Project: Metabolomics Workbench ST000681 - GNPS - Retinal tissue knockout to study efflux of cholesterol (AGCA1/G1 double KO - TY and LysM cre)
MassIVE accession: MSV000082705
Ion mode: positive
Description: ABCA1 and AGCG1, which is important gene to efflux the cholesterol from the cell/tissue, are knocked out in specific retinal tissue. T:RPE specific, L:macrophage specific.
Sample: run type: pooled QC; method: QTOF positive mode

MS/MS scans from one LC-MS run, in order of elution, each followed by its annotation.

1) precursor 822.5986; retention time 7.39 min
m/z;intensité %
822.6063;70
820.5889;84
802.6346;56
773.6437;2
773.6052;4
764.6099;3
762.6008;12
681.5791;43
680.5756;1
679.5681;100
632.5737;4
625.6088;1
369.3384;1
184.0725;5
Fragments are those of a phosphatidylethanolamine. Mass fits PE 42:5, C47H84NO8P, as [M+H]+.

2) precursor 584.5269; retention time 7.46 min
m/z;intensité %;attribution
584.5267;44;C35H70NO5+ precursor
567.5187;1;
567.4940;6;C35H67O5+
549.4880;100;C35H65O4+
339.2912;2;
313.2730;90;C19H37O3+
311.2582;58;C19H35O3+
285.2409;2;
239.2381;3;
237.2194;2;
219.2079;2;
135.1152;2;
Level 3: DG 16:0_16:1 | C35H66O5 | [M+NH4]+.

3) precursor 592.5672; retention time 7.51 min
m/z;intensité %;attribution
592.5679;26;C38H74NO3+ precursor
579.5375;1;
579.2991;1;
574.5563;100;C38H72NO2+
556.5463;10;C38H70NO+
544.5463;3;
512.5059;5;C32H66NO3+
413.2695;2;
312.3278;1;
301.1419;6;
280.2638;8;C18H34NO+
262.2526;47;C18H32N+
250.2525;5;C17H32N+
Ion formula C38H74NO3+; adduct and structure open. Estimated probability 1.00.

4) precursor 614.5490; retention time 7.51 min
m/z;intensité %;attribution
614.5496;100;C38H73NNaO3+ precursor
612.5958;1;
592.5636;5;
574.5577;24;
556.5467;3;
544.5467;1;
312.3260;1;
280.2643;3;C18H34NO+
262.2530;20;C18H32N+
250.2528;2;C17H32N+
Likely formula C38H73NO3 ([M+Na]+, ion C38H73NNaO3+). Estimated probability 0.95.

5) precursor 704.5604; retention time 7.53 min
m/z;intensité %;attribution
704.5587;100;C39H79NO7P+ precursor
702.3173;1;
689.5143;10;
686.5486;2;C39H77NO6P+
684.5599;3;
675.5676;3;
667.5330;1;
650.6207;5;
614.5463;2;
563.5402;19;C37H71O3+
466.3250;1;
436.2820;4;C21H43NO6P+
392.2918;33;C20H43NO4P+
341.3056;1;
339.2892;1;
313.2731;56;C19H37O3+
307.2991;3;C21H39O+
294.3143;2;
257.2458;1;
239.2353;1;
Ion formula C39H79NO7P+; adduct and structure open. Estimated probability 1.00.

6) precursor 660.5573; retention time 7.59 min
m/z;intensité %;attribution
660.5562;100;C41H74NO5+ precursor
643.5283;33;C41H71O5+
625.5175;18;C41H69O4+
615.5074;41;
412.2951;3;
395.2658;3;
387.2896;3;
361.2732;20;C23H37O3+
339.2896;86;C21H39O3+
313.2699;5;
287.2368;19;C20H31O+
269.2255;10;C20H29+
265.2519;2;
203.1775;8;
189.1619;2;
187.1465;1;
185.1328;1;
175.1457;2;
171.1166;1;
135.1173;2;
133.1008;1;
121.1018;1;
Level 3: DG 18:1_20:4 | C41H70O5 | [M+NH4]+.

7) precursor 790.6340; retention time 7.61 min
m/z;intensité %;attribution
790.6328;100;C44H89NO8P+ precursor
788.1124;2;
787.6721;13;
185.0752;1;
184.0731;34;C5H15NO4P+
124.9999;1;
Fragments are those of a phosphatidylcholine. Mass fits PC 36:0, C44H88NO8P, as [M+H]+.

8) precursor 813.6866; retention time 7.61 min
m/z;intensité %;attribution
813.6813;100;C47H94N2O6P+ precursor
811.0930;2;
802.5753;14;
795.6778;2;C47H92N2O5P+
790.6362;7;
759.5316;3;
754.5441;2;
661.5502;1;
630.5525;1;
184.0728;28;C5H15NO4P+
Lipid: SM 42:2;O2 (C47H93N2O6P, [M+H]+).

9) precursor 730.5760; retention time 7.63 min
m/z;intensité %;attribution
730.5751;100;C41H81NO7P+ precursor
728.2563;1;
712.5650;2;C41H79NO6P+
589.5571;14;C39H73O3+
466.3319;1;
462.2978;4;C23H45NO6P+
392.2936;25;
367.3202;2;
364.2629;1;
341.3049;1;
339.2899;47;C21H39O3+
308.2958;1;
307.2999;2;C21H39O+
294.3157;1;
265.2530;1;
Ion formula C41H81NO7P+; adduct and structure open. Estimated probability 1.00.

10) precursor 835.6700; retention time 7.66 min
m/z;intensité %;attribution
835.6611;100;C47H93N2NaO6P+ precursor
833.0003;1;
819.6703;16;
812.6100;5;
776.5934;18;C44H84NNaO6P+
761.5916;1;C43H83N2NaO5P+
753.5370;1;
652.5989;10;
185.0761;1;
184.0726;4;
[M+Na]+ of SM 42:2;O2, C47H93N2O6P. Estimated probability 0.90.

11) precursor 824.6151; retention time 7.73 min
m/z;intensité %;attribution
824.6238;100;C47H87NO8P+ precursor
810.5930;1;
768.5563;14;C43H79NO8P+
764.4905;1;
702.6479;11;
702.5854;15;
702.4304;1;
683.6012;53;C45H79O4+
644.5840;1;
644.5270;4;
644.4669;1;
641.5146;53;
638.5944;1;
638.5552;1;
627.5316;26;C41H71O4+
626.5859;4;C42H76NO2+
608.5692;1;
602.5490;2;
413.2741;1;
341.3035;2;
339.2895;1;
184.0725;4;C5H15NO4P+
Formula only (level 4): ion C47H87NO8P+; adduct uncertain.

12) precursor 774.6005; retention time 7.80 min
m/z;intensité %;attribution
774.6013;90;C43H85NO8P+ precursor
633.5813;100;C41H77O4+
586.5387;14;C35H72NO5+
569.5183;3;
551.5032;60;C35H67O4+
313.2741;47;C19H37O3+
239.2375;1;
[M+H]+ of PE 38:1, C43H84NO8P (rule-based lipid annotation). Sum composition; the individual chains are not resolved.

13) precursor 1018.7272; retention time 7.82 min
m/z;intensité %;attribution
1018.7273;100;C62H101NO8P+ precursor
1015.4789;8;
918.6998;1;
890.6600;1;
813.6860;1;
708.4955;1;
550.3290;1;
184.9606;1;
184.0723;17;C5H15NO4P+
124.9992;1;C2H6O4P+
[M+H]+ of PC 54:12, C62H100NO8P. Estimated probability 0.91.

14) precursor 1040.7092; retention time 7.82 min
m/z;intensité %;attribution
1040.7083;100;C62H100NNaO8P+ precursor
1037.3861;2;
1018.7307;8;
981.6354;24;C59H91NaO8P+
857.6426;16;
835.6629;1;
184.0721;1;
Likely formula C62H100NO8P ([M+Na]+, ion C62H100NNaO8P+). Estimated probability 0.95.

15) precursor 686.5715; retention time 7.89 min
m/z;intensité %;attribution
686.5721;87;C43H76NO5+ precursor
669.5458;26;C43H73O5+
652.6387;19;
651.5358;12;C43H71O4+
576.5732;5;
391.2832;3;
385.2744;22;C25H37O3+
341.3048;100;C21H41O3+
311.2372;15;C22H31O+
293.2269;8;C22H29+
285.2776;2;
269.2272;2;
267.2673;1;
227.1796;3;
223.1476;1;
215.1784;2;
213.1628;1;
211.1474;1;
201.1623;2;
173.1325;1;
171.1164;1;
161.1319;1;
Lipid: DG 18:0_22:6 (C43H72O5, [M+NH4]+).

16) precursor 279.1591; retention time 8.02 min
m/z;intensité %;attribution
279.1594;14;C16H23O4+ precursor
205.0857;18;C12H13O3+
149.8227;2;
149.0233;100;C8H5O3+
121.0290;11;C7H5O2+
65.0404;2;
57.0721;2;
Likely formula C16H22O4 ([M+H]+, ion C16H23O4+). Likely class: Benzene and substituted derivatives. Estimated probability 0.97.
Chance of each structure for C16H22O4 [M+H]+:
- 49% Octyl hydrogen phthalate, CCCCCCCCOC(=O)c1ccccc1C(=O)O
- 11% Dibutyl phthalate, CCCCOC(=O)c1ccccc1C(=O)OCCCC
- 3% Diisobutyl phthalate, CC(C)COC(=O)c1ccccc1C(=O)OCC(C)C
- 37% other

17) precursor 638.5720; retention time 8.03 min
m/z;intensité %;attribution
638.5716;69;C39H76NO5+ precursor
621.5464;8;C39H73O5+
621.3130;6;
603.5356;100;C39H71O4+
478.4953;1;
478.4629;1;
478.3887;28;
449.3383;12;
391.2795;11;
365.3033;18;C23H41O3+
341.3054;31;C21H41O3+
339.2890;40;C21H39O3+
337.2732;26;C21H37O3+
313.2733;20;C19H37O3+
291.2677;2;
279.1603;2;
265.2488;1;
263.2339;2;
245.2267;1;
167.0318;1;
149.0223;5;C8H5O3+
Fragments are those of a diacylglycerol. Mass fits DG 36:2, C39H72O5, as [M+NH4]+.

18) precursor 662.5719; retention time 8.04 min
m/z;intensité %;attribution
662.5724;56;C41H76NO5+ precursor
645.5457;48;C41H73O5+
638.5759;3;
627.5358;46;C41H71O4+
603.5375;5;C39H71O4+
361.2736;38;C23H37O3+
359.3172;2;
341.3047;100;C21H41O3+
339.2924;2;
287.2367;34;C20H31O+
285.2786;2;
269.2262;21;C20H29+
267.2681;3;
259.2417;3;
203.1786;14;C15H23+
199.1474;2;
189.1629;4;
187.1474;2;
185.1321;2;
175.1468;2;
171.1164;3;
133.1003;2;
DG 18:0_20:4, C41H72O5, [M+NH4]+; diacylglycerol by its class-specific fragments.

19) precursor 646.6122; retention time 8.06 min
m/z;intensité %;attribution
646.6102;35;C42H80NO3+ precursor
629.5522;2;
628.6024;100;C42H78NO2+
627.5360;2;
620.5973;3;
610.5896;10;C42H76NO+
602.5872;12;C40H76NO2+
598.5923;2;
584.5743;1;
361.2737;1;
342.3088;2;
341.3053;7;C21H41O3+
288.2401;1;
287.2381;4;
280.2626;5;C18H34NO+
269.2272;2;
264.2668;7;C18H34N+
262.2525;34;C18H32N+
250.2528;3;
Ion formula C42H80NO3+; adduct and structure open. Likely class: Sphingolipids. Estimated probability 0.99.

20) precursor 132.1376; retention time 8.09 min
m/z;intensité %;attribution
132.1384;100;C7H18NO+ precursor
115.1386;2;
115.0893;2;
114.1250;1;
100.1093;2;
90.0920;2;
86.0971;56;C5H12N+
73.0385;3;
72.0828;3;
70.0726;2;
58.0690;12;
55.0302;2;
Likely formula C7H17NO ([M+H]+, ion C7H18NO+). Estimated probability 0.92.

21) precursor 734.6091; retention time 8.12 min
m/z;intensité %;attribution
704.6638;36;
704.5859;6;
704.5193;2;
668.5928;100;
668.5327;37;C39H75NO5P+
646.6117;2;
642.5775;29;
628.6055;8;
602.5865;1;
593.5886;17;C39H77O3+
592.5889;1;
540.5334;2;
421.3191;1;
420.3287;1;
313.2731;2;
185.0741;2;
184.0719;59;C5H15NO4P+
88.1135;2;
The ion is best explained as C41H85NO7P+.

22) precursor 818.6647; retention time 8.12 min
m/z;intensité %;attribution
818.6689;100;C46H93NO8P+ precursor
816.0734;1;
760.5859;1;C42H83NO8P+
758.6000;25;C43H85NO7P+
734.5713;17;C40H81NO8P+
704.6625;2;C42H91NO4P+
668.5834;8;
642.5786;1;
633.5782;1;
617.5869;3;C41H77O3+
593.5849;2;C39H77O3+
392.2919;3;
367.3190;7;C23H43O3+
339.2899;1;C21H39O3+
186.0768;1;
185.0748;2;
184.0722;20;C5H15NO4P+
Fragments are those of a phosphatidylcholine. Mass fits PC 38:0, C46H92NO8P, as [M+H]+.

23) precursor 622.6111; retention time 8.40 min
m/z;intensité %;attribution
622.6146;26;C40H80NO3+ precursor
619.5295;10;
604.6031;100;C40H78NO2+
586.5931;10;C40H76NO+
574.5940;3;
340.3579;1;
292.3003;4;
282.2796;7;C18H36NO+
264.2686;42;C18H34N+
252.2687;4;
ceramide; Cer 18:1;O2/22:0; C40H79NO3; [M+H]+.

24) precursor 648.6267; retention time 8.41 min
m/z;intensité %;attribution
648.6297;30;C42H82NO3+ precursor
630.6185;100;C42H80NO2+
622.6146;1;
612.6092;11;C42H78NO+
604.6044;6;C40H78NO2+
600.6082;3;
282.2792;7;C18H36NO+
264.2687;44;C18H34N+
252.2682;4;C17H34N+
[M+H]+ of Cer 18:1;O2/24:1, C42H81NO3 (rule-based lipid annotation).

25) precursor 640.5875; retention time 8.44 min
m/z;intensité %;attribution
640.5902;52;C39H78NO5+ precursor
623.5571;10;C39H75O5+
605.5504;100;C39H73O4+
604.6058;55;
604.5280;2;
586.5945;5;
574.5874;1;
367.3250;1;
341.3045;50;C21H41O3+
339.2892;51;C21H39O3+
313.2747;2;
292.2968;1;
282.2796;4;C18H36NO+
265.2528;1;
264.2687;36;C18H34N+
252.2712;4;
Ion formula C39H78NO5+; adduct and structure open. Likely class: Glycerolipids. Estimated probability 1.00.
